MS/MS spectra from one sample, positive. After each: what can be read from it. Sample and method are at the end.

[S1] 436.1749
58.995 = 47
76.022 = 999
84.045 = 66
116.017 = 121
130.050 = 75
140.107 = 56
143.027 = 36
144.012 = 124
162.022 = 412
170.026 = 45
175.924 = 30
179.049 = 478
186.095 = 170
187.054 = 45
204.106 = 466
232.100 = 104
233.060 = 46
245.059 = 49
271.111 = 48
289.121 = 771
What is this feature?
C17H30N3O8S+; most likely C17H29N3O8S as [M+H]+. No structure assigned. Class: Carboxylic acids and derivatives. RT = 175 s.
Assigned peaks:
58.995 = C2H3S+
76.022 = C2H6NS+
84.045 = C4H6NO+
116.017 = C4H6NOS+
130.050 = C5H8NO3+
140.107 = C8H14NO+
144.012 = C5H6NO2S+
162.022 = C5H8NO3S+
186.095 = C9H16NOS+
204.106 = C9H18NO2S+
232.100 = C10H18NO3S+
245.059 = C9H13N2O4S+
271.111 = C12H19N2O3S+
289.121 = C12H21N2O4S+
Ranked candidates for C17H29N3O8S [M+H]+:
CCCC(O)C(CC=O)SCC(NC(=O)CCC(N)C(=O)O)C(=O)NCC(=O)O: 0.30
CCCCCC(O)C(=O)NC(CCC(=O)NC(CS)C(=O)NCC(=O)O)C(=O)O (in silico): 0.03
other: 0.67

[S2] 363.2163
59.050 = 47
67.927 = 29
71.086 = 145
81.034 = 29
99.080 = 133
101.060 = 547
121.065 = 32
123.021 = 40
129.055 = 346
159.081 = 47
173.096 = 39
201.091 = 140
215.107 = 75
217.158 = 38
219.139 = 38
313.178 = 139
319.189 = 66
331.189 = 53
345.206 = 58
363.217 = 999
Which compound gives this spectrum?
Ion formula C21H31O5+; adduct and structure open. Class: Fatty Acyls. RT = 299 s.
Assigned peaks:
59.050 = C3H7O+
71.086 = C5H11+
81.034 = C5H5O+
99.080 = C6H11O+
101.060 = C5H9O2+
121.065 = C8H9O+
129.055 = C6H9O3+
159.081 = C11H11O+
173.096 = C12H13O+
201.091 = C13H13O2+
215.107 = C14H15O2+
217.158 = C15H21O+
219.139 = C14H19O2+
319.189 = C19H27O4+ loss of C2H4O
345.206 = C21H29O4+ loss of H2O
363.217 = C21H31O5+ precursor
Ranked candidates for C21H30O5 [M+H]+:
CCCCCC(=O)C=CC1C(O)CC(=O)C1CC#CCCCC(=O)OC: 0.11
CCCCCC(=O)C=CC1(O)CC(=O)C=C1CC=CCCCC(=O)OC: 0.05
other: 0.84

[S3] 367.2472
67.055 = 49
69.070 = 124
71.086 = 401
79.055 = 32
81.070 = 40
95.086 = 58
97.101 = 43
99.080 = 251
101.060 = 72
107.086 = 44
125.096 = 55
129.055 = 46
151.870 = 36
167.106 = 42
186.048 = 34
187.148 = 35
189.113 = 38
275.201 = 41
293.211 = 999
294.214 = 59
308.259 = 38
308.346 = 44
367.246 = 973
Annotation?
Ion formula C21H35O5+; adduct and structure open. RT = 329 s.
Assigned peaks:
67.055 = C5H7+
69.070 = C5H9+
71.086 = C5H11+
95.086 = C7H11+
97.101 = C7H13+
99.080 = C6H11O+
101.060 = C5H9O2+
107.086 = C8H11+
125.096 = C8H13O+
129.055 = C6H9O3+
167.106 = C10H15O2+
275.201 = C18H27O2+ loss of C3H8O3
293.211 = C18H29O3+ loss of C3H6O2
367.246 = C21H35O5+ precursor

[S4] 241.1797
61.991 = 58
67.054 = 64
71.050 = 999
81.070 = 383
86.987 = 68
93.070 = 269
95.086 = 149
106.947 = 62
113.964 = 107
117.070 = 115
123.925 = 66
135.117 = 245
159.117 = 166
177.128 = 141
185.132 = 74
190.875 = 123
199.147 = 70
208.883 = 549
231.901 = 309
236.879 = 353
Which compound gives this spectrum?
Ion formula C14H25O3+; adduct and structure open. RT = 348 s.
Assigned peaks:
67.054 = C5H7+
71.050 = C4H7O+
81.070 = C6H9+
93.070 = C7H9+
95.086 = C7H11+
117.070 = C9H9+
135.117 = C10H15+
159.117 = C12H15+ loss of C2H10O3
177.128 = C12H17O+ loss of C2H8O2

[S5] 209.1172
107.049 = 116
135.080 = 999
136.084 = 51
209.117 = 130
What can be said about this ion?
Ion formula C12H17O3+; adduct and structure open. RT = 237 s.
Assigned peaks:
107.049 = C7H7O+
135.080 = C9H11O+ loss of C3H6O2
209.117 = C12H17O3+ precursor

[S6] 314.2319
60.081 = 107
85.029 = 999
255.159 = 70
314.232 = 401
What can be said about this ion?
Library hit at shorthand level: CAR 10:1 | C17H32NO4 | [M]+. Compound class: acylcarnitine. RT = 261 s.
Assigned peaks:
60.081 = C3H10N+
85.029 = C4H5O2+
255.159 = C14H23O4+ loss of C3H9N
314.232 = C17H32NO4+ precursor

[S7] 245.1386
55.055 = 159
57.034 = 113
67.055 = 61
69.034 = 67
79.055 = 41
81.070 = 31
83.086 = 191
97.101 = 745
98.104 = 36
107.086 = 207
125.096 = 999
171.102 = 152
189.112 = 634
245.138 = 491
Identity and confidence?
Ion formula C12H21O5+; adduct and structure open. RT = 187 s.
Assigned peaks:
55.055 = C4H7+
57.034 = C3H5O+
67.055 = C5H7+
69.034 = C4H5O+
79.055 = C6H7+
83.086 = C6H11+
97.101 = C7H13+
107.086 = C8H11+
125.096 = C8H13O+
171.102 = C9H15O3+ loss of C3H6O2
189.112 = C9H17O4+ loss of C3H4O
245.138 = C12H21O5+ precursor

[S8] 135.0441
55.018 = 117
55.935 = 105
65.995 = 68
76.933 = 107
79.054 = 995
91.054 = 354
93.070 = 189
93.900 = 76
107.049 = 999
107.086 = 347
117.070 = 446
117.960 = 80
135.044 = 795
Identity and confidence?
Ion formula C8H7O2+; adduct and structure open. RT = 184 s.
Assigned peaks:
55.018 = C3H3O+ loss of C5H4O
79.054 = C6H7+ loss of C2O2
91.054 = C7H7+ loss of CO2
107.049 = C7H7O+ loss of CO
135.044 = C8H7O2+ precursor
Ranked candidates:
Phthalide, O=C1OCc2ccccc21 as [M+H]+: 0.21
Vanillin, COc1cc(C=O)ccc1O as [M+H-H2O]+: 0.06
6-Methylsalicylic acid, Cc1cccc(O)c1C(=O)O as [M+H-H2O]+: 0.04
3H-cyclopenta[c]pyran-1-one, O=C1OCC=C2C=CC=C12 as [M+H]+: 0.04
Mandelic acid, O=C(O)C(O)c1ccccc1 as [M+H-H2O]+: 0.03
other: 0.62

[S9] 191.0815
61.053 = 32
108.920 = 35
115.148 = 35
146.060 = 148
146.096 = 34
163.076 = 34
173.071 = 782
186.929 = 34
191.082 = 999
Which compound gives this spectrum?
C10H11N2O2+; most likely C10H10N2O2 as [M+H]+. No structure assigned. RT = 31 s.
Assigned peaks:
146.060 = C9H8NO+ loss of CH3NO
173.071 = C10H9N2O+ loss of H2O
191.082 = C10H11N2O2+ precursor
Ranked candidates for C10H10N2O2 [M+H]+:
Procodazole, O=C(O)CCc1nc2ccccc2[nH]1: 0.14
other: 0.86

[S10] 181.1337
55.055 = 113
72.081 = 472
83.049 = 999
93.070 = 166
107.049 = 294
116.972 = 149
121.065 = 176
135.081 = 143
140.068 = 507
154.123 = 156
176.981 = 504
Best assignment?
Ion formula C10H17N2O+; adduct and structure open. RT = 178 s.
Assigned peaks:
55.055 = C4H7+
72.081 = C4H10N+
83.049 = C5H7O+ loss of C5H10N2
93.070 = C7H9+ loss of C3H8N2O
107.049 = C7H7O+ loss of C3H10N2
121.065 = C8H9O+ loss of C2H8N2
135.081 = C9H11O+ loss of CH6N2
154.123 = C9H16NO+ loss of HCN

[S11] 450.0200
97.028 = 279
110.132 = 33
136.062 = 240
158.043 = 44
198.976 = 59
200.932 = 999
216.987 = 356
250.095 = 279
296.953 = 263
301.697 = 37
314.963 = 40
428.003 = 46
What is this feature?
[M+Na]+, C10H15N5O10P2, Nc1ncnc2c1ncn2C1OC(COP(=O)(O)OP(=O)(O)O)C(O)C1O, Adenosine 5'-diphosphate [level 2]. RT = 19 s.
Assigned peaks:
97.028 = C5H5O2+
136.062 = C5H6N5+ protonated adenine
198.976 = C5H5NaO5P+
216.987 = C5H7NaO6P+
296.953 = C5H8NaO9P2+

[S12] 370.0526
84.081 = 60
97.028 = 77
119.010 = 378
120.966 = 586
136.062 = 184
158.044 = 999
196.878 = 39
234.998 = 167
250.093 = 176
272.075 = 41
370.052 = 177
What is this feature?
adenosine 5'-monophosphate, C10H14N5O7P, [M+Na]+, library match (level 2). SMILES O1C(COP(=O)(O)O)C(O)C(O)C1n1cnc2c(N)ncnc21. Belongs to Nucleosides, nucleotides, and analogues > Purine nucleotides. RT = 17 s.
Assigned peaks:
97.028 = C5H5O2+
119.010 = C5H4NaO2+
136.062 = C5H6N5+ protonated adenine
158.044 = C5H5N5Na+
370.052 = C10H14N5NaO7P+ precursor

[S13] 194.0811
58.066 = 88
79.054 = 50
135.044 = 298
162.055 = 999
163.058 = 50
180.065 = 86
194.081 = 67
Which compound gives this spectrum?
C10H12NO3+; most likely C10H11NO3 as [M+H]+. No structure assigned. RT = 259 s.
Assigned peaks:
58.066 = C3H8N+
79.054 = C6H7+
135.044 = C8H7O2+ loss of C2H5NO
162.055 = C9H8NO2+ loss of CH4O
180.065 = C9H10NO3+ loss of CH2
194.081 = C10H12NO3+ precursor

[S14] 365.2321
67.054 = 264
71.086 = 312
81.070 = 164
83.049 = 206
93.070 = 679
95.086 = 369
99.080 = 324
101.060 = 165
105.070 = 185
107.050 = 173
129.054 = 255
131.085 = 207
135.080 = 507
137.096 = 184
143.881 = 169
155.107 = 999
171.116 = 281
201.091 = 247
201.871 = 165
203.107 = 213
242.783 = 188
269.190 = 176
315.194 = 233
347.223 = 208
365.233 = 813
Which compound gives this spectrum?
Ion formula C21H33O5+; adduct and structure open. RT = 264 s.
Assigned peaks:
67.054 = C5H7+
71.086 = C5H11+
81.070 = C6H9+
83.049 = C5H7O+
93.070 = C7H9+
95.086 = C7H11+
99.080 = C6H11O+
101.060 = C5H9O2+
105.070 = C8H9+
107.050 = C7H7O+
129.054 = C6H9O3+
131.085 = C10H11+
135.080 = C9H11O+
137.096 = C9H13O+
155.107 = C9H15O2+
171.116 = C13H15+
203.107 = C13H15O2+
269.190 = C19H25O+ loss of C2H8O4
365.233 = C21H33O5+ precursor

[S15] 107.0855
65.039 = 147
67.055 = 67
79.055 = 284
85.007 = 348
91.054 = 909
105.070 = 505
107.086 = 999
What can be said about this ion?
Ion formula C8H11+; adduct and structure open. RT = 334 s.
Assigned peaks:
65.039 = C5H5+ loss of C3H6
67.055 = C5H7+ loss of C3H4
79.055 = C6H7+ loss of C2H4
91.054 = C7H7+ loss of CH4
107.086 = C8H11+ precursor
Ranked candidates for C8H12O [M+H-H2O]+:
2,5-dimethylcyclohexa-2,4-dien-1-ol, CC1=CC=C(C)C(O)C1: 0.07
1,5-dimethylcyclohexa-2,4-dien-1-ol, CC1=CC=CC(C)(O)C1: 0.06
1,4-dimethylcyclohexa-2,4-dien-1-ol, CC1=CCC(C)(O)C=C1: 0.05
other: 0.82

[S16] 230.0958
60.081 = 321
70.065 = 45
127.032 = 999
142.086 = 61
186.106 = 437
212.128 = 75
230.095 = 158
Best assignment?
Ion formula C9H16N3O2S+; adduct and structure open. Class: Carboxylic acids and derivatives. RT = 21 s.
Assigned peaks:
60.081 = C3H10N+
70.065 = C4H8N+
127.032 = C5H7N2S+
142.086 = C7H12NO2+ loss of C2H4N2S
186.106 = C8H16N3S+ loss of CO2
230.095 = C9H16N3O2S+ precursor

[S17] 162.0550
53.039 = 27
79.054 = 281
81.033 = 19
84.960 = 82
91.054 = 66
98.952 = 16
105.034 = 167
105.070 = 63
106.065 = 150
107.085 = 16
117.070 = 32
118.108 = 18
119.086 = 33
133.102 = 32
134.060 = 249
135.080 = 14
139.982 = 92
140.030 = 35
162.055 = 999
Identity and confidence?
Ion formula C9H8NO2+; adduct and structure open. RT = 254 s.
Assigned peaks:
53.039 = C4H5+
79.054 = C6H7+ loss of C3HNO2
81.033 = C5H5O+ loss of C4H3NO
91.054 = C7H7+ loss of C2HNO2
105.034 = C7H5O+ loss of C2H3NO
106.065 = C7H8N+ loss of C2O2
134.060 = C8H8NO+ loss of CO
162.055 = C9H8NO2+ precursor

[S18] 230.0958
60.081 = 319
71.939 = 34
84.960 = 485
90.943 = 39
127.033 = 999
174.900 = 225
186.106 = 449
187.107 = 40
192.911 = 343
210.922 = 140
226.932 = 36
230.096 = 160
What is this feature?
Ion formula C9H16N3O2S+; adduct and structure open. RT = 149 s.
Assigned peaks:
60.081 = C3H10N+
127.033 = C5H7N2S+
186.106 = C8H16N3S+ loss of CO2
230.096 = C9H16N3O2S+ precursor

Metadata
Source: Mus musculus
Mass spectrometer: Q Exactive
Preparation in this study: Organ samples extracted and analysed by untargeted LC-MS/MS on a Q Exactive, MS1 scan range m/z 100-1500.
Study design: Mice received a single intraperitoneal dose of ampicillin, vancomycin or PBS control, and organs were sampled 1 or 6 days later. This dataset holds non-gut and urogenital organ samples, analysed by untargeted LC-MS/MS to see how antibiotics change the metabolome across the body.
Material: blood
Sex: female
Dataset: ABX 3D Mouse Plates 22-28
Repository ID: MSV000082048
